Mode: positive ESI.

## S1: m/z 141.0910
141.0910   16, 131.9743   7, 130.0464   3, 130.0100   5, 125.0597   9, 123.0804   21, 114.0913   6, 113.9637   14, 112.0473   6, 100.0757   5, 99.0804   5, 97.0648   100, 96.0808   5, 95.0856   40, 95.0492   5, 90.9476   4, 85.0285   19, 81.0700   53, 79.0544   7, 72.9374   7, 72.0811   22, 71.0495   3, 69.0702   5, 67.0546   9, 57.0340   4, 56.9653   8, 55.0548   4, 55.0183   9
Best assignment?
Composition C8H13O2+; not identified further. Confidence 1.00. Eluted at 1.3 min.
Peaks: 55.0183 C3H3O+ (C5H10O lost); 57.0340 C3H5O+ (C5H8O lost); 67.0546 C5H7+ (C3H6O2 lost); 69.0702 C5H9+ (C3H4O2 lost); 79.0544 C6H7+ (C2H6O2 lost); 81.0700 C6H9+ (C2H4O2 lost); 85.0285 C4H5O2+ (C4H8 lost); 95.0492 C6H7O+ (C2H6O lost); 95.0856 C7H11+ (CH2O2 lost); 97.0648 C6H9O+ (C2H4O lost); 99.0804 C6H11O+ (C2H2O lost); 123.0804 C8H11O+ (H2O lost); 125.0597 C7H9O2+ (CH4 lost); 141.0910 C8H13O2+ (precursor)
Structure candidates, most likely first: 3-(oxan-2-yl)propanoic acid, O=C(O)CCC1CCCCO1 as [M+H-H2O]+ 0.22; Dimedone, CC1(C)CC(=O)CC(=O)C1 as [M+H]+ 0.10; 5-(1-hydroxy-2-methylpropyl)oxolan-2-one, CC(C)C(O)C1CCC(=O)O1 as [M+H-H2O]+ 0.06; other 0.62

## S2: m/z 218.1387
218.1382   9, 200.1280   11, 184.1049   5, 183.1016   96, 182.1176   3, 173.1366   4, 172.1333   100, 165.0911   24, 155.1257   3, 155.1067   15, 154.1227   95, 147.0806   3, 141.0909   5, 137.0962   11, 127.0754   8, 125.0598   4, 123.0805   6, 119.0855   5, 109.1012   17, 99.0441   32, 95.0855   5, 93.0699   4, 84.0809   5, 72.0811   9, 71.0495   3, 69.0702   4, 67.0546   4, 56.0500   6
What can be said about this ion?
Composition C10H20NO4+; not identified further. Likely class: Carboxylic acids and derivatives. Confidence 1.00. Eluted at 1.4 min.
Peaks: 56.0500 C3H6N+ (C7H14O4 lost); 69.0702 C5H9+ (C5H11NO4 lost); 72.0811 C4H10N+ (C6H10O4 lost); 84.0809 C5H10N+ (C5H10O4 lost); 93.0699 C7H9+ (C3H11NO4 lost); 95.0855 C7H11+ (C3H9NO4 lost); 99.0441 C5H7O2+ (C5H13NO2 lost); 109.1012 C8H13+ (C2H7NO4 lost); 119.0855 C9H11+ (CH9NO4 lost); 123.0805 C8H11O+ (C2H9NO3 lost); 125.0598 C7H9O2+ (C3H11NO2 lost); 127.0754 C7H11O2+ (C3H9NO2 lost); 137.0962 C9H13O+ (CH7NO3 lost); 141.0909 C8H13O2+ (C2H7NO2 lost); 154.1227 C9H16NO+ (CH2O2 + H2O lost); 155.1067 C9H15O2+ (CH5NO2 lost); 165.0911 C10H13O2+ (2 H2O + NH3 lost); 172.1333 C9H18NO2+ (CH2O2 lost); 183.1016 C10H15O3+ (H2O + NH3 lost); 200.1280 C10H18NO3+ (H2O lost); 218.1382 C10H20NO4+ (precursor)

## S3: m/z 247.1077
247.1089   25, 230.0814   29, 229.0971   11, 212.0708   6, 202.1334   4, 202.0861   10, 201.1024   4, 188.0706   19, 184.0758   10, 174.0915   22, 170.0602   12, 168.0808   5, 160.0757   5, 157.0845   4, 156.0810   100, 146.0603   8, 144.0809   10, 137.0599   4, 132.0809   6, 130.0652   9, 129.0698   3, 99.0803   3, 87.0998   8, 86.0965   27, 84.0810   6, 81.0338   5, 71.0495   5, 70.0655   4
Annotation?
Likely formula C13H14N2O3 ([M+H]+, ion C13H15N2O3+). Confidence 0.93. Eluted at 1.5 min.
Peaks: 71.0495 C4H7O+ (C9H8N2O2 lost); 81.0338 C5H5O+ (C8H10N2O2 lost); 84.0810 C5H10N+ (C8H5NO3 lost); 130.0652 C9H8N+ (C4H7NO3 lost); 132.0809 C9H10N+ (C4H5NO3 lost); 144.0809 C10H10N+ (C3H5NO3 lost); 146.0603 C9H8NO+ (C4H7NO2 lost); 156.0810 C11H10N+ (C2H5NO3 lost); 160.0757 C10H10NO+ (C3H5NO2 lost); 168.0808 C12H10N+ (CH5NO3 lost); 170.0602 C11H8NO+ (C2H7NO2 lost); 174.0915 C11H12NO+ (C2H3NO2 lost); 184.0758 C12H10NO+ (CH5NO2 lost); 188.0706 C11H10NO2+ (C2H5NO lost); 201.1024 C12H13N2O+ (CH2O2 lost); 202.0861 C12H12NO2+ (CH3NO lost); 212.0708 C13H10NO2+ (H2O + NH3 lost); 229.0971 C13H13N2O2+ (H2O lost); 230.0814 C13H12NO3+ (NH3 lost); 247.1089 C13H15N2O3+ (precursor)
Structure candidates for C13H14N2O3 [M+H]+, most likely first: O=C(O)C1Cc2c([nH]c3ccccc23)C(CO)N1 0.43; 2-amino-5-(1H-indol-3-yl)-4-oxopentanoic acid, NC(CC(=O)Cc1c[nH]c2ccccc12)C(=O)O 0.04; other 0.53

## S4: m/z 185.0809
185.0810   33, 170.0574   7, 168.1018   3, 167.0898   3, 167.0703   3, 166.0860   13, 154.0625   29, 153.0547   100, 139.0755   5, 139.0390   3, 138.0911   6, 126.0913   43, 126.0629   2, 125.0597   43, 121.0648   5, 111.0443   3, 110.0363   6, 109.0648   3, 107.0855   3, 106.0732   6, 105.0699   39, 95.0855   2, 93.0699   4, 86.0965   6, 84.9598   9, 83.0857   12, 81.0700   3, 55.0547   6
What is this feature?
Likely formula C9H12O4 ([M+H]+, ion C9H13O4+). Confidence 0.94. Eluted at 1.6 min.
Peaks: 55.0547 C4H7+ (C5H6O4 lost); 83.0857 C6H11+ (C3H2O4 lost); 93.0699 C7H9+ (C2H4O4 lost); 105.0699 C8H9+ (CH4O4 lost); 121.0648 C8H9O+ (CH2O2 + H2O lost); 125.0597 C7H9O2+ (C2H4O2 lost); 139.0755 C8H11O2+ (CH2O2 lost); 153.0547 C8H9O3+ (CH4O lost); 154.0625 C8H10O3+•; 185.0810 C9H13O4+ (precursor)
Structure candidates for C9H12O4 [M+H]+, most likely first: 2,4,5-trimethoxyphenol, COc1cc(OC)c(OC)cc1O 0.16; 3,4,5-Trimethoxyphenol, COc1cc(O)cc(OC)c1OC 0.08; other 0.76

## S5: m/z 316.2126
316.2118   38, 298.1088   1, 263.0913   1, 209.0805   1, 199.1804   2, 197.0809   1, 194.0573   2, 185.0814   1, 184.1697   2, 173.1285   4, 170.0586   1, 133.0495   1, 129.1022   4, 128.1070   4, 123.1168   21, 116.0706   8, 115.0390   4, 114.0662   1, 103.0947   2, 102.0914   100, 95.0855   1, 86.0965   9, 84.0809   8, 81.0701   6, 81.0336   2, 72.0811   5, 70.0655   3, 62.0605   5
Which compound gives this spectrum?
Likely formula C16H29NO5 ([M+H]+, ion C16H30NO5+). Confidence 0.96. Eluted at 1.7 min.
Peaks: 62.0605 C2H8NO+; 72.0811 C4H10N+; 81.0701 C6H9+; 84.0809 C5H10N+; 86.0965 C5H12N+; 102.0914 C5H12NO+; 115.0390 C5H7O3+; 116.0706 C5H10NO2+; 123.1168 C9H15+ (C7H15NO5 lost); 128.1070 C7H14NO+ (C9H16O4 lost); 316.2118 C16H30NO5+ (precursor)
Structure candidates for C16H29NO5 [M+H]+, most likely first: COC(=O)CCC(=O)OCCN1C(C)(C)CC(O)CC1(C)C 0.10; CC1(C)CC(OC(=O)CCCC(=O)O)CC(C)(C)N1CCO (in silico) 0.04; COC(=O)CCC(=O)OC1CC(C)(C)N(CCO)C(C)(C)C1 (in silico) 0.04; other 0.82

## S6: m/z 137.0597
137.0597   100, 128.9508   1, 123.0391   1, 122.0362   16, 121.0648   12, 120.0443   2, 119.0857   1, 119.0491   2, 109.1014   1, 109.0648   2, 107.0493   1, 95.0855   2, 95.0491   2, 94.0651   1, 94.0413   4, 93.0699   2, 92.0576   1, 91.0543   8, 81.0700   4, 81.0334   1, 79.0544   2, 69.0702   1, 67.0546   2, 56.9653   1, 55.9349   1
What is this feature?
Composition C8H9O2+; not identified further. Confidence 0.98. Eluted at 1.8 min.
Peaks: 67.0546 C5H7+ (C3H2O2 lost); 79.0544 C6H7+ (C2H2O2 lost); 81.0334 C5H5O+ (C3H4O lost); 81.0700 C6H9+ (C2O2 lost); 91.0543 C7H7+ (CH2O2 lost); 93.0699 C7H9+ (CO2 lost); 94.0413 C6H6O+•; 95.0491 C6H7O+ (C2H2O lost); 107.0493 C7H7O+ (CH2O lost); 109.0648 C7H9O+ (CO lost); 119.0491 C8H7O+ (H2O lost); 122.0362 C7H6O2+•; 137.0597 C8H9O2+ (precursor)

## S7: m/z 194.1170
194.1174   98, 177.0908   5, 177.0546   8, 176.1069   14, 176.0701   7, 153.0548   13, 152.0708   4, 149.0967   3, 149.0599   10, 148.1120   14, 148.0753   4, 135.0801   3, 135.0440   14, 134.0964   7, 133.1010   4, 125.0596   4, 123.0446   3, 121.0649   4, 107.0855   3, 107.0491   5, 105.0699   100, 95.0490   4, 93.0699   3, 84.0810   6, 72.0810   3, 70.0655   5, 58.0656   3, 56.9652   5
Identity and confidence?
Composition C11H16NO2+; not identified further. Confidence 1.00. Eluted at 1.2 min.
Peaks: 70.0655 C4H8N+ (C7H8O2 lost); 84.0810 C5H10N+ (C6H6O2 lost); 105.0699 C8H9+ (C3H7NO2 lost); 107.0491 C7H7O+ (C4H9NO lost); 121.0649 C8H9O+ (C3H7NO lost); 125.0596 C7H9O2+ (C4H7N lost); 134.0964 C9H12N+ (C2H4O2 lost); 135.0440 C8H7O2+ (C3H9N lost); 148.1120 C10H14N+ (CH2O2 lost); 149.0599 C9H9O2+ (C2H7N lost); 176.1069 C11H14NO+ (H2O lost); 177.0908 C11H13O2+ (NH3 lost); 194.1174 C11H16NO2+ (precursor)

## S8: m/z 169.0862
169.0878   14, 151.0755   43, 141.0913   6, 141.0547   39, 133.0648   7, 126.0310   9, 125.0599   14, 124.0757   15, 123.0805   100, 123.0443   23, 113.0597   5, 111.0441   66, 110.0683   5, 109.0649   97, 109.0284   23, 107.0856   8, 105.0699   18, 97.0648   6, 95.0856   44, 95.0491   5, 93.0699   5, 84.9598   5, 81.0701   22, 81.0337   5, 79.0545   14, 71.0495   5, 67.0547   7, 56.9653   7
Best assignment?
Composition C9H13O3+; not identified further. Confidence 1.00. Eluted at 1.5 min.
Peaks: 67.0547 C5H7+ (C4H6O3 lost); 71.0495 C4H7O+ (C5H6O2 lost); 79.0545 C6H7+ (C3H6O3 lost); 81.0337 C5H5O+ (C4H8O2 lost); 81.0701 C6H9+ (C3H4O3 lost); 93.0699 C7H9+ (C2H4O3 lost); 95.0491 C6H7O+ (C3H6O2 lost); 95.0856 C7H11+ (C2H2O3 lost); 97.0648 C6H9O+ (C3H4O2 lost); 105.0699 C8H9+ (CH2O2 + H2O lost); 107.0856 C8H11+ (CH2O3 lost); 109.0284 C6H5O2+ (C3H8O lost); 109.0649 C7H9O+ (C2H4O2 lost); 111.0441 C6H7O2+ (C3H6O lost); 113.0597 C6H9O2+ (C3H4O lost); 123.0443 C7H7O2+ (C2H6O lost); 123.0805 C8H11O+ (CH2O2 lost); 125.0599 C7H9O2+ (C2H4O lost); 133.0648 C9H9O+ (2 H2O lost); 141.0547 C7H9O3+ (C2H4 lost); 141.0913 C8H13O2+ (CO lost); 151.0755 C9H11O2+ (H2O lost); 169.0878 C9H13O3+ (precursor)
Structure candidates for C9H12O3 [M+H]+, most likely first: 3-methyl-2-(3-oxobutyl)-2H-furan-5-one, CC(=O)CCC1OC(=O)C=C1C 0.14; Epoxyoxophorone, CC1(C)CC(=O)C2OC2(C)C1=O 0.04; 2-(3-oxobutyl)cyclopentane-1,3-dione, CC(=O)CCC1C(=O)CCC1=O 0.03; CC(=O)CCC1=C(C)COC1=O (in silico) 0.03; other 0.76

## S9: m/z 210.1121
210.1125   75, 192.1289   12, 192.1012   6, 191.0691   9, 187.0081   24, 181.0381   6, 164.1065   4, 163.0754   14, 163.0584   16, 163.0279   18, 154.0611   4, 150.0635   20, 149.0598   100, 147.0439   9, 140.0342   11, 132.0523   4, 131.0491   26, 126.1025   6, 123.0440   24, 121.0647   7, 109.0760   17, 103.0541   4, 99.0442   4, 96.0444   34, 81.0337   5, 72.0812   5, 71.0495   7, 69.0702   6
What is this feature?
Composition C11H16NO3+; not identified further. Confidence 0.99. Eluted at 1.3 min.
Peaks: 69.0702 C5H9+ (C6H7NO3 lost); 71.0495 C4H7O+ (C7H9NO2 lost); 72.0812 C4H10N+ (C7H6O3 lost); 81.0337 C5H5O+ (C6H11NO2 lost); 96.0444 C5H6NO+ (C6H10O2 lost); 99.0442 C5H7O2+ (C6H9NO lost); 103.0541 C8H7+ (C3H9NO3 lost); 121.0647 C8H9O+ (C3H7NO2 lost); 123.0440 C7H7O2+ (C4H9NO lost); 131.0491 C9H7O+ (C2H9NO2 lost); 140.0342 C6H6NO3+ (C5H10 lost); 147.0439 C9H7O2+ (C2H9NO lost); 149.0598 C9H9O2+ (C2H7NO lost); 163.0754 C10H11O2+ (CH5NO lost); 192.1012 C11H14NO2+ (H2O lost); 210.1125 C11H16NO3+ (precursor)

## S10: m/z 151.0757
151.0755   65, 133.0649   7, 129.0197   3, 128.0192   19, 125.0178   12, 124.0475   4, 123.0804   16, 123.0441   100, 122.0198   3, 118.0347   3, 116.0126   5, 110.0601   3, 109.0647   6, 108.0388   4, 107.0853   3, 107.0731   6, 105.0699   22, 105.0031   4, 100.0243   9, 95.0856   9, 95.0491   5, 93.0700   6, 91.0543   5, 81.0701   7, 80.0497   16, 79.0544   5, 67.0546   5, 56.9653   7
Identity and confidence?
Composition C9H11O2+; not identified further. Confidence 1.00. Eluted at 1.2 min.
Peaks: 67.0546 C5H7+ (C4H4O2 lost); 79.0544 C6H7+ (C3H4O2 lost); 81.0701 C6H9+ (C3H2O2 lost); 91.0543 C7H7+ (C2H4O2 lost); 93.0700 C7H9+ (C2H2O2 lost); 95.0491 C6H7O+ (C3H4O lost); 95.0856 C7H11+ (C2O2 lost); 105.0699 C8H9+ (CH2O2 lost); 109.0647 C7H9O+ (C2H2O lost); 123.0441 C7H7O2+ (C2H4 lost); 123.0804 C8H11O+ (CO lost); 133.0649 C9H9O+ (H2O lost); 151.0755 C9H11O2+ (precursor)

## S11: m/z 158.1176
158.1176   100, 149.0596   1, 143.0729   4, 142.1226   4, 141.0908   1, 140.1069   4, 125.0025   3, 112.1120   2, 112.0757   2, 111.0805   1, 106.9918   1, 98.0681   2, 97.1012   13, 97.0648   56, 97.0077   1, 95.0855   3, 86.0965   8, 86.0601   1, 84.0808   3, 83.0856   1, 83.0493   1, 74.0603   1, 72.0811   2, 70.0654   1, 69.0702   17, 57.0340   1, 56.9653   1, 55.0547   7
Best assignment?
Composition C8H16NO2+; not identified further. Confidence 1.00. Eluted at 1.8 min.
Peaks: 55.0547 C4H7+ (C4H9NO2 lost); 69.0702 C5H9+ (C3H7NO2 lost); 84.0808 C5H10N+ (C3H6O2 lost); 86.0965 C5H12N+ (C3H4O2 lost); 95.0855 C7H11+ (CH5NO2 lost); 97.0648 C6H9O+ (C2H7NO lost); 97.1012 C7H13+ (CH3NO2 lost); 140.1069 C8H14NO+ (H2O lost); 158.1176 C8H16NO2+ (precursor)

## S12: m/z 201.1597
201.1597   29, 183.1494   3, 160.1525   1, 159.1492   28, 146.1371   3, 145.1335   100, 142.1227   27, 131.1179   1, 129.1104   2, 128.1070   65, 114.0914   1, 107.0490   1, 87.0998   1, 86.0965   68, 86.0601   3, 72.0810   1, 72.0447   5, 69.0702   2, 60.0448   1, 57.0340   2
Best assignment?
Level 2: C10H20N2O2 | [M+H]+ | CCC(=O)NCCCCCNC(C)=O. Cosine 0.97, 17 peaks. Eluted at 1.2 min.
Peaks: 57.0340 C3H5O+ (C7H16N2O lost); 60.0448 C2H6NO+ (C8H15NO lost); 69.0702 C5H9+ (C5H12N2O2 lost); 72.0447 C3H6NO+ (C7H15NO lost); 72.0810 C4H10N+ (C6H11NO2 lost); 86.0601 C4H8NO+ (C6H13NO lost); 86.0965 C5H12N+ (C5H9NO2 lost); 114.0914 C6H12NO+ (C4H9NO lost); 128.1070 C7H14NO+ (C3H7NO lost); 131.1179 C6H15N2O+ (C4H6O lost); 142.1227 C8H16NO+ (*CCCCCNC(=O)CC); 145.1335 C7H17N2O+ (*NCCCCCNC(C)=O); 159.1492 C8H19N2O+ (C2H2O lost); 183.1494 C10H19N2O+ (H2O lost); 201.1597 C10H21N2O2+ (precursor)

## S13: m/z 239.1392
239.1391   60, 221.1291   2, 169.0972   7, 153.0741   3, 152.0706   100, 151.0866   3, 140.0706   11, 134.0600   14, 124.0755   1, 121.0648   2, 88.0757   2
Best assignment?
Likely formula C12H18N2O3 ([M+H]+, ion C12H19N2O3+). Likely class: Pyridines and derivatives. Confidence 0.99. Eluted at 1.6 min.
Peaks: 134.0600 C8H8NO+ (C4H11NO2 lost); 140.0706 C7H10NO2+ (C5H9NO lost); 152.0706 C8H10NO2+ (C4H9NO lost); 169.0972 C8H13N2O2+ (C4H6O lost); 239.1391 C12H19N2O3+ (precursor)
Structure candidates for C12H18N2O3 [M+H]+, most likely first: CCCC(=O)NCc1c(CO)cnc(C)c1O (in silico) 0.07; Cc1ncc(CO)c(CNC(=O)C(C)C)c1O 0.05; other 0.88

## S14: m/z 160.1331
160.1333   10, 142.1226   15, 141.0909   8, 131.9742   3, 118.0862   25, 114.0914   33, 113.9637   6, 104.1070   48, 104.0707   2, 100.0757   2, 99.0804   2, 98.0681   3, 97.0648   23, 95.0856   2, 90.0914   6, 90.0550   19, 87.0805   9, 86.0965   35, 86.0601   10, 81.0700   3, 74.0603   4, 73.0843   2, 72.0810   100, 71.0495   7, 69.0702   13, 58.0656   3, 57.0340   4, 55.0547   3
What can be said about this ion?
Composition C8H18NO2+; not identified further. Confidence 1.00. Eluted at 1.0 min.
Peaks: 57.0340 C3H5O+ (C5H13NO lost); 69.0702 C5H9+ (C3H9NO2 lost); 71.0495 C4H7O+ (C4H11NO lost); 72.0810 C4H10N+ (C4H8O2 lost); 86.0601 C4H8NO+ (C4H10O lost); 86.0965 C5H12N+ (C3H6O2 lost); 87.0805 C5H11O+ (C3H7NO lost); 90.0550 C3H8NO2+ (C5H10 lost); 90.0914 C4H12NO+ (C4H6O lost); 97.0648 C6H9O+ (C2H9NO lost); 104.1070 C5H14NO+ (C3H4O lost); 114.0914 C6H12NO+ (C2H6O lost); 118.0862 C5H12NO2+ (C3H6 lost); 142.1226 C8H16NO+ (H2O lost); 160.1333 C8H18NO2+ (precursor)

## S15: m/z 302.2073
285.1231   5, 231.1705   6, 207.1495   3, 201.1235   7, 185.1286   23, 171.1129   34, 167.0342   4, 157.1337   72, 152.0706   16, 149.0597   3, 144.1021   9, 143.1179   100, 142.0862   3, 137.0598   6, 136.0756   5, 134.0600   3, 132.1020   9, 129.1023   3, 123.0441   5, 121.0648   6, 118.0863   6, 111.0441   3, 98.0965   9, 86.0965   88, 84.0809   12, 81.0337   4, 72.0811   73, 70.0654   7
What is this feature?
Likely formula C14H27N3O4 ([M+H]+, ion C14H28N3O4+). Confidence 0.96. Eluted at 1.8 min.
Peaks: 70.0654 C4H8N+; 72.0811 C4H10N+; 84.0809 C5H10N+; 86.0965 C5H12N+; 98.0965 C6H12N+; 118.0863 C5H12NO2+ (C9H16N2O2 lost); 121.0648 C8H9O+ (C6H19N3O3 lost); 123.0441 C7H7O2+ (C7H21N3O2 lost); 132.1020 C6H14NO2+ (C8H14N2O2 lost); 136.0756 C8H10NO+ (C6H18N2O3 lost); 137.0598 C8H9O2+ (C6H19N3O2 lost); 143.1179 C7H15N2O+ (C7H13NO3 lost); 144.1021 C7H14NO2+ (C7H14N2O2 lost); 152.0706 C8H10NO2+ (C6H18N2O2 lost); 157.1337 C8H17N2O+ (C6H11NO3 lost); 171.1129 C8H15N2O2+ (C6H13NO2 lost); 185.1286 C9H17N2O2+ (C5H11NO2 lost); 201.1235 C9H17N2O3+ (C5H11NO lost); 231.1705 C11H23N2O3+ (C3H5NO lost)
Structure candidates for C14H27N3O4 [M+H]+, most likely first: Ala-Val-Ile, CCC(C)C(NC(=O)C(NC(=O)C(C)N)C(C)C)C(=O)O 0.17; Ala-Val-Leu, CC(C)CC(NC(=O)C(NC(=O)C(C)N)C(C)C)C(=O)O 0.12; other 0.71

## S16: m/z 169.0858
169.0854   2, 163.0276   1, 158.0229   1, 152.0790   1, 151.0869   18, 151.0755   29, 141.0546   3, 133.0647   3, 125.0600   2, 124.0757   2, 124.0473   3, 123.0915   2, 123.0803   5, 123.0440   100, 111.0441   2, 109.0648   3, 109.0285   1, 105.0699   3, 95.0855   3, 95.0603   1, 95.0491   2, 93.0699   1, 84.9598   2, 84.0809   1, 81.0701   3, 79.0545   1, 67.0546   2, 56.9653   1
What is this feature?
Composition C9H13O3+; not identified further. Confidence 1.00. Eluted at 1.2 min.
Peaks: 123.0440 C7H7O2+ (C2H6O lost); 123.0803 C8H11O+ (CH2O2 lost); 151.0755 C9H11O2+ (H2O lost); 169.0854 C9H13O3+ (precursor)

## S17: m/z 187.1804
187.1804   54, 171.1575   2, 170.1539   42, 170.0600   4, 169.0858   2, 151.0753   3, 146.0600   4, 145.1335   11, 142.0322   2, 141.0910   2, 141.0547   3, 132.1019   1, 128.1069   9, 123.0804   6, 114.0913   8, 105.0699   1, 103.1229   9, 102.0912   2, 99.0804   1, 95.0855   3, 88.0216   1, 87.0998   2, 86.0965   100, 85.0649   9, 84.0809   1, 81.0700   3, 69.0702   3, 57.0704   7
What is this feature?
Composition C10H23N2O+; not identified further. Confidence 1.00. Eluted at 1.3 min.
Peaks: 57.0704 C4H9+ (C6H14N2O lost); 85.0649 C5H9O+ (C5H14N2 lost); 86.0965 C5H12N+ (C5H11NO lost); 103.1229 C5H15N2+ (C5H8O lost); 114.0913 C6H12NO+ (C4H11N lost); 128.1069 C7H14NO+ (C3H9N lost); 145.1335 C7H17N2O+ (C3H6 lost); 170.1539 C10H20NO+ (NH3 lost); 187.1804 C10H23N2O+ (precursor)

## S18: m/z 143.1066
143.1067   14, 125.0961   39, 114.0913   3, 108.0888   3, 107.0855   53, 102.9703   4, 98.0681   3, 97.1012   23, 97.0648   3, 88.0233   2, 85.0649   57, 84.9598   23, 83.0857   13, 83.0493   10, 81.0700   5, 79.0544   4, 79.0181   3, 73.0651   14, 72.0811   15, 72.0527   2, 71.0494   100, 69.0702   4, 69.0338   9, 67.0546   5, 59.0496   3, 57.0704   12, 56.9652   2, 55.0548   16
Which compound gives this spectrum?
Likely formula C8H14O2 ([M+H]+, ion C8H15O2+). Confidence 0.89. Eluted at 1.0 min.
Peaks: 55.0548 C4H7+ (C4H8O2 lost); 57.0704 C4H9+ (C4H6O2 lost); 67.0546 C5H7+ (C3H8O2 lost); 69.0338 C4H5O+ (C4H10O lost); 71.0494 C4H7O+ (C4H8O lost); 73.0651 C4H9O+ (C4H6O lost); 79.0544 C6H7+ (C2H8O2 lost); 81.0700 C6H9+ (C2H6O2 lost); 83.0493 C5H7O+ (C3H8O lost); 83.0857 C6H11+ (C2H4O2 lost); 85.0649 C5H9O+ (C3H6O lost); 97.1012 C7H13+ (CH2O2 lost); 107.0855 C8H11+ (2 H2O lost); 125.0961 C8H13O+ (H2O lost); 143.1067 C8H15O2+ (precursor)

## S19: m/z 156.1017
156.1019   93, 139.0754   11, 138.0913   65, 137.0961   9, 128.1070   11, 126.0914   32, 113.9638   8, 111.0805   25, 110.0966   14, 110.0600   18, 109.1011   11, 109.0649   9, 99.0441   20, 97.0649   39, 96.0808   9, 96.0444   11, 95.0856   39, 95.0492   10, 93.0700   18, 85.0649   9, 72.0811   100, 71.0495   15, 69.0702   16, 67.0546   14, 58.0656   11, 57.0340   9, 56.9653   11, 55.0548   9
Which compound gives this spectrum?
Tentative composition C8H14NO2+. Confidence 0.82. Eluted at 1.5 min.
Peaks: 55.0548 C4H7+ (C4H7NO2 lost); 57.0340 C3H5O+ (C5H9NO lost); 58.0656 C3H8N+ (C5H6O2 lost); 67.0546 C5H7+ (C3H7NO2 lost); 69.0702 C5H9+ (C3H5NO2 lost); 71.0495 C4H7O+ (C4H7NO lost); 72.0811 C4H10N+ (C4H4O2 lost); 85.0649 C5H9O+ (C3H5NO lost); 93.0700 C7H9+ (CH5NO2 lost); 95.0492 C6H7O+ (C2H7NO lost); 95.0856 C7H11+ (CH3NO2 lost); 96.0444 C5H6NO+ (C3H8O lost); 96.0808 C6H10N+ (C2H4O2 lost); 97.0649 C6H9O+ (C2H5NO lost); 99.0441 C5H7O2+ (C3H7N lost); 109.0649 C7H9O+ (CH5NO lost); 110.0600 C6H8NO+ (C2H6O lost); 110.0966 C7H12N+ (CH2O2 lost); 111.0805 C7H11O+ (CH3NO lost); 126.0914 C7H12NO+ (CH2O lost); 128.1070 C7H14NO+ (CO lost); 138.0913 C8H12NO+ (H2O lost); 139.0754 C8H11O2+ (NH3 lost); 156.1019 C8H14NO2+ (precursor)

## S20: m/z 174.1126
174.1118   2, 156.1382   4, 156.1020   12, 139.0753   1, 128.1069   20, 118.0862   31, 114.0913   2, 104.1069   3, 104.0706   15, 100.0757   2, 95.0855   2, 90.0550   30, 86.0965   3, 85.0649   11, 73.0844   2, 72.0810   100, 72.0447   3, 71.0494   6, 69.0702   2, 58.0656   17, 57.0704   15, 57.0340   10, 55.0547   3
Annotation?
Likely formula C8H15NO3 ([M+H]+, ion C8H16NO3+). Confidence 0.97. Eluted at 1.6 min.
Peaks: 57.0340 C3H5O+ (C5H11NO2 lost); 57.0704 C4H9+ (C4H7NO3 lost); 58.0656 C3H8N+ (C5H8O3 lost); 71.0494 C4H7O+ (C4H9NO2 lost); 72.0810 C4H10N+ (C4H6O3 lost); 85.0649 C5H9O+ (C3H7NO2 lost); 90.0550 C3H8NO2+ (C5H8O lost); 104.0706 C4H10NO2+ (C4H6O lost); 118.0862 C5H12NO2+ (C3H4O lost); 128.1069 C7H14NO+ (CH2O2 lost); 156.1020 C8H14NO2+ (H2O lost); 174.1118 C8H16NO3+ (precursor)

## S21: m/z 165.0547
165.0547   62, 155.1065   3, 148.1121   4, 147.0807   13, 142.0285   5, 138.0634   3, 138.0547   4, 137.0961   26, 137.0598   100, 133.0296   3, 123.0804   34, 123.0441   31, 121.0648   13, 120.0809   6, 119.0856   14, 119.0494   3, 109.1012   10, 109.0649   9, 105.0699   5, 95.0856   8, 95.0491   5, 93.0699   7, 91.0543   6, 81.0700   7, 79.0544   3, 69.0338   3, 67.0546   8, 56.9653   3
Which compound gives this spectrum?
Composition C9H9O3+; not identified further. Confidence 1.00. Eluted at 1.4 min.
Peaks: 67.0546 C5H7+ (C4H2O3 lost); 81.0700 C6H9+ (C3O3 lost); 91.0543 C7H7+ (C2H2O3 lost); 93.0699 C7H9+ (C2O3 lost); 95.0491 C6H7O+ (C3H2O2 lost); 109.0649 C7H9O+ (C2O2 lost); 121.0648 C8H9O+ (CO2 lost); 123.0441 C7H7O2+ (C2H2O lost); 137.0598 C8H9O2+ (CO lost); 165.0547 C9H9O3+ (precursor)

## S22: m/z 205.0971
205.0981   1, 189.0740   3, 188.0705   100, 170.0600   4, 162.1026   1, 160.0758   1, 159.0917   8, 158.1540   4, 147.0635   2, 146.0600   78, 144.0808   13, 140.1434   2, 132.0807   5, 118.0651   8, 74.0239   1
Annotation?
[M+H]+, C11H12N2O2, NC(Cc1c[nH]c2ccccc12)C(=O)O, Tryptophan [level 2] Could also be O=C(O)CNCc1c[nH]c2ccccc12. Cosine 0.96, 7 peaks. Eluted at 1.1 min.
Peaks: 74.0239 C2H4NO2+ (C9H9N lost); 118.0651 C8H8N+ (C3H5NO2 lost); 132.0807 C9H10N+ (C2H3NO2 lost); 144.0808 C10H10N+ (CH3NO2 lost); 146.0600 C9H8NO+ (C2H5NO lost); 159.0917 C10H11N2+ (CH2O2 lost); 160.0758 C10H10NO+ (CH3NO lost); 170.0600 C11H8NO+ (H2O + NH3 lost); 188.0705 C11H10NO2+ (NH3 lost); 205.0981 C11H13N2O2+ (precursor)

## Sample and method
Organism: Homo sapiens
Instrument: Q Exactive
Run details: clinical group: healthy; material: feces; method: C18 positive ESI, Q Exactive; extract: ethanol-water (9:1)
Project: Amerindians UrbanizationGradient
Tags: feces, urine, skin, urban
MassIVE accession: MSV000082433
